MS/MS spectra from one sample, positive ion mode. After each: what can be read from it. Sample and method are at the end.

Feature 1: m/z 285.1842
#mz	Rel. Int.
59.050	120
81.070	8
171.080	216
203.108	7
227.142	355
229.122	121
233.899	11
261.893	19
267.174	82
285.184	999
Ion formula C19H25O2+; adduct and structure open. Elutes at 13.0 min.
Fragment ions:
  59.050 = C3H7O+
  171.080 = C12H11O+
  227.142 = C16H19O+ (C3H6O lost)
  229.122 = C15H17O2+ (C4H8 lost)
  267.174 = C19H23O+ (H2O lost)
  285.184 = C19H25O2+ precursor

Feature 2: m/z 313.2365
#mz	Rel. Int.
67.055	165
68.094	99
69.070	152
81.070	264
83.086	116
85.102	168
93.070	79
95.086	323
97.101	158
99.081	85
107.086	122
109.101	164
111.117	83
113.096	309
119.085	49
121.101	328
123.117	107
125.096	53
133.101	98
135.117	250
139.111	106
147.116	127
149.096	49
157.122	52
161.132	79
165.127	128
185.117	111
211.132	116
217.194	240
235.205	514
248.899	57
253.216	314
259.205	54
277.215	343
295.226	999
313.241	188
Ion formula C18H33O4+; adduct and structure open. Elutes at 13.0 min.
Fragment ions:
  67.055 = C5H7+
  69.070 = C5H9+
  81.070 = C6H9+
  83.086 = C6H11+
  85.102 = C6H13+
  93.070 = C7H9+
  95.086 = C7H11+
  97.101 = C7H13+
  99.081 = C6H11O+
  107.086 = C8H11+
  109.101 = C8H13+
  111.117 = C8H15+
  113.096 = C7H13O+
  119.085 = C9H11+
  121.101 = C9H13+
  123.117 = C9H15+
  125.096 = C8H13O+
  133.101 = C10H13+
  135.117 = C10H15+
  139.111 = C9H15O+
  147.116 = C11H15+
  149.096 = C10H13O+
  157.122 = C9H17O2+
  161.132 = C12H17+
  165.127 = C11H17O+
  185.117 = C10H17O3+
  211.132 = C12H19O3+
  217.194 = C16H25+ (C2H8O4 lost)
  235.205 = C16H27O+ (C2H6O3 lost)
  253.216 = C16H29O2+ (C2H4O2 lost)
  259.205 = C18H27O+ (3 H2O lost)
  277.215 = C18H29O2+ (2 H2O lost)
  295.226 = C18H31O3+ (H2O lost)
  313.241 = C18H33O4+ precursor

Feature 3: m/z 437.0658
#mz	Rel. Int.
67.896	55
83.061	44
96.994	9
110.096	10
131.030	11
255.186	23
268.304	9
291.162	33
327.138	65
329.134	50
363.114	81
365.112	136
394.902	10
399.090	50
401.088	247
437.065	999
No annotation. Elutes at 13.0 min.

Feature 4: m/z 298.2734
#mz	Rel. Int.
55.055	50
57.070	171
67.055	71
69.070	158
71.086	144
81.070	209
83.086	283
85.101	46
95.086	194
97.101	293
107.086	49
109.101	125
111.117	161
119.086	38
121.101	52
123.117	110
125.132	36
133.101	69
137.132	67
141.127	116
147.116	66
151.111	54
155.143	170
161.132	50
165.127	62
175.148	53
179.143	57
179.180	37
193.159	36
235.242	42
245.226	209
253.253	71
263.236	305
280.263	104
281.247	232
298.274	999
Ion formula C18H36NO2+; adduct and structure open. Elutes at 13.2 min.
Fragment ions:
  55.055 = C4H7+
  57.070 = C4H9+
  67.055 = C5H7+
  69.070 = C5H9+
  71.086 = C5H11+
  81.070 = C6H9+
  83.086 = C6H11+
  85.101 = C6H13+
  95.086 = C7H11+
  97.101 = C7H13+
  107.086 = C8H11+
  109.101 = C8H13+
  111.117 = C8H15+
  119.086 = C9H11+
  121.101 = C9H13+
  123.117 = C9H15+
  125.132 = C9H17+
  133.101 = C10H13+
  137.132 = C10H17+
  141.127 = C9H17O+
  147.116 = C11H15+
  151.111 = C10H15O+
  155.143 = C10H19O+
  161.132 = C12H17+
  179.180 = C13H23+
  235.242 = C17H31+ (CH5NO2 lost)
  245.226 = C18H29+ (2 H2O + NH3 lost)
  253.253 = C17H33O+ (CH3NO lost)
  263.236 = C18H31O+ (H2O + NH3 lost)
  280.263 = C18H34NO+ (H2O lost)
  281.247 = C18H33O2+ (NH3 lost)
  298.274 = C18H36NO2+ precursor

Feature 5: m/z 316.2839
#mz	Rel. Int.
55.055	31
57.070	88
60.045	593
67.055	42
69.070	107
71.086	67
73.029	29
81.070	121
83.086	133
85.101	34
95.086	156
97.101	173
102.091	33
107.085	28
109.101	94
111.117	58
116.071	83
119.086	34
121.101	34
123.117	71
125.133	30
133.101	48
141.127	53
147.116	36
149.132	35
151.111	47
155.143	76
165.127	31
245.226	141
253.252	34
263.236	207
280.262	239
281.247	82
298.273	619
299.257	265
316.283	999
Ion formula C18H38NO3+; adduct and structure open. Elutes at 13.2 min.
Fragment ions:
  55.055 = C4H7+
  57.070 = C4H9+
  67.055 = C5H7+
  69.070 = C5H9+
  71.086 = C5H11+
  73.029 = C3H5O2+
  81.070 = C6H9+
  83.086 = C6H11+
  85.101 = C6H13+
  95.086 = C7H11+
  97.101 = C7H13+
  107.085 = C8H11+
  109.101 = C8H13+
  111.117 = C8H15+
  119.086 = C9H11+
  121.101 = C9H13+
  123.117 = C9H15+
  125.133 = C9H17+
  133.101 = C10H13+
  141.127 = C9H17O+
  147.116 = C11H15+
  149.132 = C11H17+
  151.111 = C10H15O+
  155.143 = C10H19O+
  165.127 = C11H17O+
  245.226 = C18H29+ (H9NO3 lost)
  253.252 = C17H33O+ (CH5NO2 lost)
  263.236 = C18H31O+ (2 H2O + NH3 lost)
  280.262 = C18H34NO+ (2 H2O lost)
  281.247 = C18H33O2+ (H2O + NH3 lost)
  298.273 = C18H36NO2+ (H2O lost)
  299.257 = C18H35O3+ (NH3 lost)
  316.283 = C18H38NO3+ precursor

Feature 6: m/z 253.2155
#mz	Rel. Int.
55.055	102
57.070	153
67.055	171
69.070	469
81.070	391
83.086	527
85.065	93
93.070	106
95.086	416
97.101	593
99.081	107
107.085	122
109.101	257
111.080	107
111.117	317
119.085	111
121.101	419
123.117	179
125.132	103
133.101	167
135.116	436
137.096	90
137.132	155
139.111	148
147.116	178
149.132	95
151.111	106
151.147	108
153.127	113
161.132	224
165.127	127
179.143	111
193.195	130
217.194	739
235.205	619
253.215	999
Ion formula C16H29O2+; adduct and structure open. Elutes at 13.2 min.
Fragment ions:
  55.055 = C4H7+
  57.070 = C4H9+
  67.055 = C5H7+
  69.070 = C5H9+
  81.070 = C6H9+
  83.086 = C6H11+
  85.065 = C5H9O+
  93.070 = C7H9+
  95.086 = C7H11+
  97.101 = C7H13+
  99.081 = C6H11O+
  107.085 = C8H11+
  109.101 = C8H13+
  111.080 = C7H11O+
  111.117 = C8H15+
  119.085 = C9H11+
  121.101 = C9H13+
  123.117 = C9H15+
  125.132 = C9H17+
  133.101 = C10H13+
  135.116 = C10H15+
  137.096 = C9H13O+
  137.132 = C10H17+
  139.111 = C9H15O+
  149.132 = C11H17+
  151.111 = C10H15O+
  151.147 = C11H19+
  153.127 = C10H17O+
  165.127 = C11H17O+ (C5H12O lost)
  179.143 = C12H19O+ (C4H10O lost)
  193.195 = C14H25+ (C2H4O2 lost)
  217.194 = C16H25+ (2 H2O lost)
  235.205 = C16H27O+ (H2O lost)
  253.215 = C16H29O2+ precursor

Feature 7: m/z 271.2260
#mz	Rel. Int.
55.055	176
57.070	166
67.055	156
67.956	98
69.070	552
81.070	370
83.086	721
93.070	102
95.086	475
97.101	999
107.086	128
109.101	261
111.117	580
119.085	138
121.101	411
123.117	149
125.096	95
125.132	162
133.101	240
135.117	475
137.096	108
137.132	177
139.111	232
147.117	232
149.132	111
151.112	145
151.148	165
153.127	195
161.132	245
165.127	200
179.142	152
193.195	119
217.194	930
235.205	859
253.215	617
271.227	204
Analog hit: 16-hydroxypalmitic acid | O=C(O)CCCCCCCCCCCCCCCO | [M+H]+ | delta -2.0157 | -H2. 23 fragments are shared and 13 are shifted. Formula C16H30O3, [M+H]+. Likely change: two fewer hydrogens (one more ring or double bond). The formula is firmer than the structure. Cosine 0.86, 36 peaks. Elutes at 13.2 min.
Fragment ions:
  55.055 = C4H7+
  57.070 = C4H9+
  67.055 = C5H7+
  69.070 = C5H9+
  81.070 = C6H9+
  83.086 = C6H11+
  93.070 = C7H9+
  95.086 = C7H11+
  97.101 = C7H13+
  107.086 = C8H11+
  109.101 = C8H13+
  111.117 = C8H15+
  119.085 = C9H11+
  121.101 = C9H13+
  123.117 = C9H15+
  125.096 = C8H13O+
  125.132 = C9H17+
  133.101 = C10H13+
  135.117 = C10H15+
  137.096 = C9H13O+
  137.132 = C10H17+
  139.111 = C9H15O+
  147.117 = C11H15+
  149.132 = C11H17+
  153.127 = C10H17O+
  193.195 = C14H25+ (C2H6O3 lost)
  217.194 = C16H25+ (3 H2O lost)
  235.205 = C16H27O+ (2 H2O lost)
  253.215 = C16H29O2+ (H2O lost)
  271.227 = C16H31O3+ precursor

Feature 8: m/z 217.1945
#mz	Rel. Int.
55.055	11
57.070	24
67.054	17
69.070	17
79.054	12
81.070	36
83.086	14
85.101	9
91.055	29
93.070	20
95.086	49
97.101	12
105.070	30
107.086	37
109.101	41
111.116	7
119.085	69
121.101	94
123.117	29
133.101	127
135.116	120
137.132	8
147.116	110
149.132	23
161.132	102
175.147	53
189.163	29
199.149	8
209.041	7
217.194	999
Ion formula C16H25+; adduct and structure open. Elutes at 13.3 min.
Fragment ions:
  55.055 = C4H7+
  57.070 = C4H9+
  67.054 = C5H7+
  69.070 = C5H9+
  79.054 = C6H7+
  81.070 = C6H9+
  83.086 = C6H11+
  85.101 = C6H13+
  91.055 = C7H7+
  93.070 = C7H9+
  95.086 = C7H11+
  97.101 = C7H13+
  105.070 = C8H9+
  107.086 = C8H11+
  109.101 = C8H13+
  111.116 = C8H15+
  119.085 = C9H11+ (C7H14 lost)
  121.101 = C9H13+ (C7H12 lost)
  123.117 = C9H15+ (C7H10 lost)
  133.101 = C10H13+ (C6H12 lost)
  135.116 = C10H15+ (C6H10 lost)
  137.132 = C10H17+ (C6H8 lost)
  147.116 = C11H15+ (C5H10 lost)
  149.132 = C11H17+ (C5H8 lost)
  161.132 = C12H17+ (C4H8 lost)
  175.147 = C13H19+ (C3H6 lost)
  189.163 = C14H21+ (C2H4 lost)
  217.194 = C16H25+ precursor

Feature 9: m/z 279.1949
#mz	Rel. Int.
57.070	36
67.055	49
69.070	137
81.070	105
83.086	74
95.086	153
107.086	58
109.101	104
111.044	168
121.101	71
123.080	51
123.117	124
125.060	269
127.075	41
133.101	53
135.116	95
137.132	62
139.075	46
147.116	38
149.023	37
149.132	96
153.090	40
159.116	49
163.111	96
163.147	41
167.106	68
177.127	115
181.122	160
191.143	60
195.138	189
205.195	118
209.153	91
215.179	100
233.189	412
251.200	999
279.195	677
Ion formula C17H27O3+; adduct and structure open. Elutes at 13.4 min.
Fragment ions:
  67.055 = C5H7+
  69.070 = C5H9+
  81.070 = C6H9+
  83.086 = C6H11+
  95.086 = C7H11+
  107.086 = C8H11+
  109.101 = C8H13+
  111.044 = C6H7O2+
  121.101 = C9H13+
  123.080 = C8H11O+
  123.117 = C9H15+
  125.060 = C7H9O2+
  127.075 = C7H11O2+
  133.101 = C10H13+
  135.116 = C10H15+
  137.132 = C10H17+
  139.075 = C8H11O2+
  149.132 = C11H17+
  159.116 = C12H15+
  163.111 = C11H15O+
  163.147 = C12H19+
  167.106 = C10H15O2+
  177.127 = C12H17O+
  181.122 = C11H17O2+ (C6H10O lost)
  191.143 = C13H19O+ (C4H8O2 lost)
  195.138 = C12H19O2+ (C5H8O lost)
  205.195 = C15H25+ (C2H2O3 lost)
  209.153 = C13H21O2+ (C4H6O lost)
  215.179 = C16H23+ (CH2O2 + H2O lost)
  233.189 = C16H25O+ (CH2O2 lost)
  251.200 = C16H27O2+ (CO lost)
  279.195 = C17H27O3+ precursor

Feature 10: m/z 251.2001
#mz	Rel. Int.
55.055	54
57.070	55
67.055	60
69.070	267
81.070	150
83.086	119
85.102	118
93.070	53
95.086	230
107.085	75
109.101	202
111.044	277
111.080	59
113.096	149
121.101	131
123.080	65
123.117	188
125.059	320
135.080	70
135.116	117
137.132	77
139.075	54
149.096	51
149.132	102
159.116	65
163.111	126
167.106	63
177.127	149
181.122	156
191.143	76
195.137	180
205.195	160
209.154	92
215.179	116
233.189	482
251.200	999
Ion formula C16H27O2+; adduct and structure open. Elutes at 13.4 min.
Fragment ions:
  55.055 = C4H7+
  57.070 = C4H9+
  67.055 = C5H7+
  69.070 = C5H9+
  81.070 = C6H9+
  83.086 = C6H11+
  85.102 = C6H13+
  93.070 = C7H9+
  95.086 = C7H11+
  107.085 = C8H11+
  109.101 = C8H13+
  111.044 = C6H7O2+
  111.080 = C7H11O+
  113.096 = C7H13O+
  121.101 = C9H13+
  123.080 = C8H11O+
  123.117 = C9H15+
  125.059 = C7H9O2+
  135.080 = C9H11O+
  135.116 = C10H15+
  137.132 = C10H17+
  139.075 = C8H11O2+
  149.096 = C10H13O+
  149.132 = C11H17+
  163.111 = C11H15O+ (C5H12O lost)
  167.106 = C10H15O2+ (C6H12 lost)
  177.127 = C12H17O+ (C4H10O lost)
  181.122 = C11H17O2+ (C5H10 lost)
  191.143 = C13H19O+ (C3H8O lost)
  195.137 = C12H19O2+ (C4H8 lost)
  205.195 = C15H25+ (CH2O2 lost)
  209.154 = C13H21O2+ (C3H6 lost)
  215.179 = C16H23+ (2 H2O lost)
  233.189 = C16H25O+ (H2O lost)
  251.200 = C16H27O2+ precursor

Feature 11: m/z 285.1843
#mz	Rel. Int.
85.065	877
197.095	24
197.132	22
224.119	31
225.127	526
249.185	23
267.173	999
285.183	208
Ion formula C19H25O2+; adduct and structure open. Elutes at 13.4 min.
Fragment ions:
  85.065 = C5H9O+
  225.127 = C16H17O+ (C3H8O lost)
  267.173 = C19H23O+ (H2O lost)
  285.183 = C19H25O2+ precursor

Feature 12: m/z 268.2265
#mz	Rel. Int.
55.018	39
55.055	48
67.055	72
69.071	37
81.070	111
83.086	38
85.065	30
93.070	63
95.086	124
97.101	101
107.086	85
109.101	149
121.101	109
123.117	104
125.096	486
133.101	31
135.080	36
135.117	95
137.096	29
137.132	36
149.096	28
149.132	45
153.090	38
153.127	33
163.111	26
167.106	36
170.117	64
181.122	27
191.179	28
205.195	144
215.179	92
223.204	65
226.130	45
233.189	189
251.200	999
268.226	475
Ion formula C16H30NO2+; adduct and structure open. Elutes at 13.5 min.
Fragment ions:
  55.055 = C4H7+
  67.055 = C5H7+
  81.070 = C6H9+
  93.070 = C7H9+
  95.086 = C7H11+
  97.101 = C7H13+
  107.086 = C8H11+
  109.101 = C8H13+
  121.101 = C9H13+
  123.117 = C9H15+
  125.096 = C8H13O+
  135.117 = C10H15+
  149.132 = C11H17+
  170.117 = C9H16NO2+ (C7H14 lost)
  205.195 = C15H25+ (CH5NO2 lost)
  215.179 = C16H23+ (2 H2O + NH3 lost)
  223.204 = C15H27O+ (CH3NO lost)
  233.189 = C16H25O+ (H2O + NH3 lost)
  251.200 = C16H27O2+ (NH3 lost)
  268.226 = C16H30NO2+ precursor

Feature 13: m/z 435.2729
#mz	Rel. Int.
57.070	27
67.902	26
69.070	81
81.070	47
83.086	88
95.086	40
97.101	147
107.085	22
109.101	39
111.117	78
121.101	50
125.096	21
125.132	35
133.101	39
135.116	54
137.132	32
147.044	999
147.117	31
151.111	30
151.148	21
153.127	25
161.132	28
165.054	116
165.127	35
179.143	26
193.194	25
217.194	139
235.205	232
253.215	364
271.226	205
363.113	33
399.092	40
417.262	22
Ion formula C25H39O6+; adduct and structure open. Elutes at 13.5 min.
Fragment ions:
  69.070 = C5H9+
  81.070 = C6H9+
  83.086 = C6H11+
  95.086 = C7H11+
  97.101 = C7H13+
  111.117 = C8H15+
  121.101 = C9H13+
  135.116 = C10H15+
  147.044 = C9H7O2+
  165.054 = C9H9O3+
  217.194 = C16H25+
  235.205 = C16H27O+
  253.215 = C16H29O2+
  271.226 = C16H31O3+

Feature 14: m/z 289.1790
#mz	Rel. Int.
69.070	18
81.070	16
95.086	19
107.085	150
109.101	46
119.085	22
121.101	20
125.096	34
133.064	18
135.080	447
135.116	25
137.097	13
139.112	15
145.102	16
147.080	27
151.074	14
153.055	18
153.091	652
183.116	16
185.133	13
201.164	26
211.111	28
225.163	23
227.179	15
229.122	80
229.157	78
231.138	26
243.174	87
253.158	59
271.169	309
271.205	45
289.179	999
Ion formula C18H25O3+; adduct and structure open. Elutes at 13.6 min.
Fragment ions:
  107.085 = C8H11+
  109.101 = C8H13+
  125.096 = C8H13O+
  135.080 = C9H11O+
  147.080 = C10H11O+
  153.091 = C9H13O2+
  211.111 = C15H15O+ (C3H10O2 lost)
  229.122 = C15H17O2+ (C3H8O lost)
  231.138 = C15H19O2+ (C3H6O lost)
  243.174 = C17H23O+ (CH2O2 lost)
  253.158 = C18H21O+ (2 H2O lost)
  271.169 = C18H23O2+ (H2O lost)
  289.179 = C18H25O3+ precursor

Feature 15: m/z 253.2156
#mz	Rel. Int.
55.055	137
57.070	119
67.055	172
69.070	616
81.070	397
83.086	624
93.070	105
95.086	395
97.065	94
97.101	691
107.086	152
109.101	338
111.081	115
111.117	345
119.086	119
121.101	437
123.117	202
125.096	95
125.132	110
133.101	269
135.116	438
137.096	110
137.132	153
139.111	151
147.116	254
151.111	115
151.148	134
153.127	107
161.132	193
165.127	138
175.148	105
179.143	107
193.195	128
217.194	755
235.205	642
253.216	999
Ion formula C16H29O2+; adduct and structure open. Elutes at 13.6 min.
Fragment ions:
  55.055 = C4H7+
  57.070 = C4H9+
  67.055 = C5H7+
  69.070 = C5H9+
  81.070 = C6H9+
  83.086 = C6H11+
  93.070 = C7H9+
  95.086 = C7H11+
  97.065 = C6H9O+
  97.101 = C7H13+
  107.086 = C8H11+
  109.101 = C8H13+
  111.081 = C7H11O+
  111.117 = C8H15+
  119.086 = C9H11+
  121.101 = C9H13+
  123.117 = C9H15+
  125.096 = C8H13O+
  125.132 = C9H17+
  133.101 = C10H13+
  135.116 = C10H15+
  137.096 = C9H13O+
  137.132 = C10H17+
  139.111 = C9H15O+
  151.111 = C10H15O+
  151.148 = C11H19+
  153.127 = C10H17O+
  165.127 = C11H17O+ (C5H12O lost)
  175.148 = C13H19+ (C3H10O2 lost)
  179.143 = C12H19O+ (C4H10O lost)
  193.195 = C14H25+ (C2H4O2 lost)
  217.194 = C16H25+ (2 H2O lost)
  235.205 = C16H27O+ (H2O lost)
  253.216 = C16H29O2+ precursor

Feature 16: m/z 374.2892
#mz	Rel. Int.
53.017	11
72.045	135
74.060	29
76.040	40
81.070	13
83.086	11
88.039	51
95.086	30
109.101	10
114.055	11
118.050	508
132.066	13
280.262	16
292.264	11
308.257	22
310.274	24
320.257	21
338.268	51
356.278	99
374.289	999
Ion C20H40NO5+, likely [M+H]+ of C20H39NO5; structure open. Elutes at 13.7 min.
Fragment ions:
  72.045 = C3H6NO+
  74.060 = C3H8NO+
  76.040 = C2H6NO2+
  88.039 = C3H6NO2+
  95.086 = C7H11+
  118.050 = C4H8NO3+
  310.274 = C19H36NO2+ (CH2O2 + H2O lost)
  320.257 = C20H34NO2+ (3 H2O lost)
  338.268 = C20H36NO3+ (2 H2O lost)
  356.278 = C20H38NO4+ (H2O lost)
  374.289 = C20H40NO5+ precursor

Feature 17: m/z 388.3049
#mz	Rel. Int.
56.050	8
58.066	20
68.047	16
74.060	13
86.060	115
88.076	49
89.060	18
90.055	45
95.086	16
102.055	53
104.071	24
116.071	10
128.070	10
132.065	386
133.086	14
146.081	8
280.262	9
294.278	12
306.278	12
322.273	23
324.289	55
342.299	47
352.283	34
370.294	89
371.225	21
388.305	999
Ion C21H42NO5+, likely [M+H]+ of C21H41NO5; structure open. Elutes at 13.7 min.
Fragment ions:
  58.066 = C3H8N+
  86.060 = C4H8NO+
  88.076 = C4H10NO+
  90.055 = C3H8NO2+
  95.086 = C7H11+
  102.055 = C4H8NO2+
  104.071 = C4H10NO2+
  132.065 = C5H10NO3+
  322.273 = C20H36NO2+ (CH6O3 lost)
  324.289 = C20H38NO2+ (CH2O2 + H2O lost)
  342.299 = C20H40NO3+ (CH2O2 lost)
  352.283 = C21H38NO3+ (2 H2O lost)
  370.294 = C21H40NO4+ (H2O lost)
  388.305 = C21H42NO5+ precursor

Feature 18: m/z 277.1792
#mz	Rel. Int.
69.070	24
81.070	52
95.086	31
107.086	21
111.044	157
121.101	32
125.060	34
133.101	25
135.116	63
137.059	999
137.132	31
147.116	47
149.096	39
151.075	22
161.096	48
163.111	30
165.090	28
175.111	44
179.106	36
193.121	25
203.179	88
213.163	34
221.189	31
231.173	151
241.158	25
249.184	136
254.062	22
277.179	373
Ion formula C17H25O3+; adduct and structure open. Elutes at 13.9 min.
Fragment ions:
  81.070 = C6H9+
  111.044 = C6H7O2+
  135.116 = C10H15+
  137.059 = C8H9O2+
  147.116 = C11H15+
  161.096 = C11H13O+
  175.111 = C12H15O+
  203.179 = C15H23+ (C2H2O3 lost)
  231.173 = C16H23O+ (CH2O2 lost)
  249.184 = C16H25O2+ (CO lost)
  277.179 = C17H25O3+ precursor

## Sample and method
Source: Solanum asperum
Acquired on: Q Exactive Plus
Study design: Herbarium leaf specimens from 15 Solanum species were profiled by untargeted LC-MS/MS. The design is a survey of species chemistry, with no treatment groups.
Preparation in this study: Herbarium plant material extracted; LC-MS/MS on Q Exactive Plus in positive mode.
Material: herbarium plant specimen
Method: positive mode, Q Exactive Plus
Study: RFA Herbarium Solanum samples 2018
Keywords: Solanum, Herbarium
